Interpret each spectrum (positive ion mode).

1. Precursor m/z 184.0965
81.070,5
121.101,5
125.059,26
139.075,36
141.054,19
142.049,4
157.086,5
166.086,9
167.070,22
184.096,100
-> Ion C9H14NO3+, likely [M+H]+ of C9H13NO3; structure open. Estimated probability 0.90. Retention 334 s.
Peak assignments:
  81.070 C6H9+ loss of C3H5NO3
  125.059 C7H9O2+ loss of C2H5NO
  139.075 C8H11O2+ loss of CH3NO
  141.054 C7H9O3+ loss of C2H5N
  142.049 C6H8NO3+ loss of C3H6
  157.086 C8H13O3+ loss of HCN
  166.086 C9H12NO2+ loss of H2O
  167.070 C9H11O3+ loss of NH3
  184.096 C9H14NO3+ (precursor)
Structure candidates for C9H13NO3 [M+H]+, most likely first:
  3-Aipta, CC(=O)C1=C(O)C(C(C)C)NC1=O (0.15)
  other (0.85)

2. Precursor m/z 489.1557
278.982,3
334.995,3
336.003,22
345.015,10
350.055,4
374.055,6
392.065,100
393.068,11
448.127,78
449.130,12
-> Formula only (level 4): ion C20H23FN8O4P+; adduct uncertain. Retention 334 s.
Peak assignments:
  350.055 C12H10FN7O3P+ loss of C8H13NO
  374.055 C14H10FN7O3P+ loss of C6H13NO
  392.065 C14H12FN7O4P+ loss of C6H11N
  448.127 C18H20FN7O4P+ loss of C2H3N

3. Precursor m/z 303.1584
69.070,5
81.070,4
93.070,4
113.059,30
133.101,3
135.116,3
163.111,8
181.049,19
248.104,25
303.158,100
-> Composition C18H23O4+; not identified further. Estimated probability 0.98. Retention 335 s.
Peak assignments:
  69.070 C5H9+
  81.070 C6H9+
  93.070 C7H9+
  113.059 C6H9O2+ loss of C12H14O2
  133.101 C10H13+ loss of C8H10O4
  135.116 C10H15+ loss of C8H8O4
  163.111 C11H15O+ loss of C7H8O3
  181.049 C9H9O4+ loss of C9H14
  248.104 C14H16O4+•
  303.158 C18H23O4+ (precursor)

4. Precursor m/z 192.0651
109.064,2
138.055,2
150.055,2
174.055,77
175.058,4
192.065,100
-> Composition C10H10NO3+; not identified further. Estimated probability 1.00. Retention 337 s.
Peak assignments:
  174.055 C10H8NO2+ loss of H2O
  192.065 C10H10NO3+ (precursor)

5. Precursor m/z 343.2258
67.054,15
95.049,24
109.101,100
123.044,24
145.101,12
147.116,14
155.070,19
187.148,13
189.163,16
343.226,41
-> Composition C22H31O3+; not identified further. Class: Prenol lipids. Estimated probability 1.00. Retention 338 s.
Peak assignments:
  67.054 C5H7+
  95.049 C6H7O+
  109.101 C8H13+
  123.044 C7H7O2+
  145.101 C11H13+ loss of C11H18O3
  147.116 C11H15+ loss of C11H16O3
  155.070 C8H11O3+ loss of C14H20
  187.148 C14H19+ loss of C8H12O3
  189.163 C14H21+ loss of C8H10O3
  343.226 C22H31O3+ (precursor)

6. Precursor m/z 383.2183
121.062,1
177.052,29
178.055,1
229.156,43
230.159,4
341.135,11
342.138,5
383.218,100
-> Ion C22H32NaO4+, likely [M+Na]+ of C22H32O4; structure open. Class: Prenol lipids. Estimated probability 0.97. Retention 339 s.
Peak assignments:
  177.052 C8H10NaO3+
  229.156 C14H22NaO+ loss of C8H10O3
  383.218 C22H32NaO4+ (precursor)

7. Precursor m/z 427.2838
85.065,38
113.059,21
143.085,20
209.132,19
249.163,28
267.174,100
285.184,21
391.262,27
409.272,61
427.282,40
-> Composition C27H39O4+; not identified further. Class: Steroids and steroid derivatives. Estimated probability 0.99. Retention 341 s.
Peak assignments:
  85.065 C5H9O+
  113.059 C6H9O2+
  143.085 C11H11+
  209.132 C16H17+
  249.163 C19H21+ loss of C8H18O4
  267.174 C19H23O+ loss of C8H16O3
  285.184 C19H25O2+ loss of C8H14O2
  391.262 C27H35O2+ loss of 2 H2O
  409.272 C27H37O3+ loss of H2O
  427.282 C27H39O4+ (precursor)

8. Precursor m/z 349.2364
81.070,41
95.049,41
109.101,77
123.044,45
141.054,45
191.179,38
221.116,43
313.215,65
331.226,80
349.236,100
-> Ion C21H33O4+, likely [M+H]+ of C21H32O4; structure open. Class: Prenol lipids. Estimated probability 0.94. Retention 342 s.
Peak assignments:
  81.070 C6H9+
  95.049 C6H7O+
  109.101 C8H13+
  123.044 C7H7O2+
  141.054 C7H9O3+
  191.179 C14H23+ loss of C7H10O4
  221.116 C13H17O3+ loss of C8H16O
  313.215 C21H29O2+ loss of 2 H2O
  331.226 C21H31O3+ loss of H2O
  349.236 C21H33O4+ (precursor)

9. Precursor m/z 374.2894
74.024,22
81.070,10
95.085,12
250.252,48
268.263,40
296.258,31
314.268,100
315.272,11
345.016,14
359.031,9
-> Ion C20H40NO5+, likely [M+H]+ of C20H39NO5; structure open. Class: Carboxylic acids and derivatives. Estimated probability 0.95. Retention 342 s.
Peak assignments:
  74.024 C2H4NO2+
  81.070 C6H9+
  95.085 C7H11+
  250.252 C17H32N+ loss of C3H8O5
  268.263 C17H34NO+ loss of C3H6O4
  296.258 C18H34NO2+ loss of C2H6O3
  314.268 C18H36NO3+ loss of C2H4O2
Structure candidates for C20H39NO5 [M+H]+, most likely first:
  CCCCCCCCCCCCCC(CC(O)C(N)C(=O)O)OC(C)=O (in silico) (0.12)
  other (0.88)

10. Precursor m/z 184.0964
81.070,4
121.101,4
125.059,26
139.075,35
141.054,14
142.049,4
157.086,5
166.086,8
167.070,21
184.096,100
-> Ion C9H14NO3+, likely [M+H]+ of C9H13NO3; structure open. Estimated probability 0.91. Retention 344 s.
Peak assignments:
  81.070 C6H9+ loss of C3H5NO3
  125.059 C7H9O2+ loss of C2H5NO
  139.075 C8H11O2+ loss of CH3NO
  141.054 C7H9O3+ loss of C2H5N
  142.049 C6H8NO3+ loss of C3H6
  157.086 C8H13O3+ loss of HCN
  166.086 C9H12NO2+ loss of H2O
  167.070 C9H11O3+ loss of NH3
  184.096 C9H14NO3+ (precursor)
Structure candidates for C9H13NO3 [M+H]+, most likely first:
  3-Aipta, CC(=O)C1=C(O)C(C(C)C)NC1=O (0.15)
  other (0.85)

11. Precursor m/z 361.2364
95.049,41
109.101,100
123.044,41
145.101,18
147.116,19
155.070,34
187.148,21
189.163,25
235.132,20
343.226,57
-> Composition C22H33O4+; not identified further. Class: Prenol lipids. Estimated probability 1.00. Retention 346 s.
Peak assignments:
  95.049 C6H7O+
  109.101 C8H13+
  123.044 C7H7O2+
  145.101 C11H13+
  147.116 C11H15+
  155.070 C8H11O3+
  187.148 C14H19+ loss of C8H14O4
  189.163 C14H21+ loss of C8H12O4
  235.132 C14H19O3+ loss of C8H14O
  343.226 C22H31O3+ loss of H2O

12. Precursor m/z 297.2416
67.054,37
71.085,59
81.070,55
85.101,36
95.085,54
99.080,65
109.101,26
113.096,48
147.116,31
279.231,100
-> Composition C18H33O3+; not identified further. Estimated probability 1.00. Retention 346 s.
Peak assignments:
  67.054 C5H7+
  71.085 C5H11+
  81.070 C6H9+
  85.101 C6H13+
  95.085 C7H11+
  99.080 C6H11O+ loss of C12H22O2
  109.101 C8H13+ loss of C10H20O3
  113.096 C7H13O+ loss of C11H20O2
  147.116 C11H15+ loss of C7H18O3
  279.231 C18H31O2+ loss of H2O

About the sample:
Species: Alternaria
Acquired on: Q Exactive
Extract: ethyl acetate
Method: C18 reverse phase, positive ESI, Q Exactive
Material: fungal culture extract
Time: 3 weeks
Title: Chemical and Genetic Fungal Diversity
Keywords: LCMS, ALTERNARIA
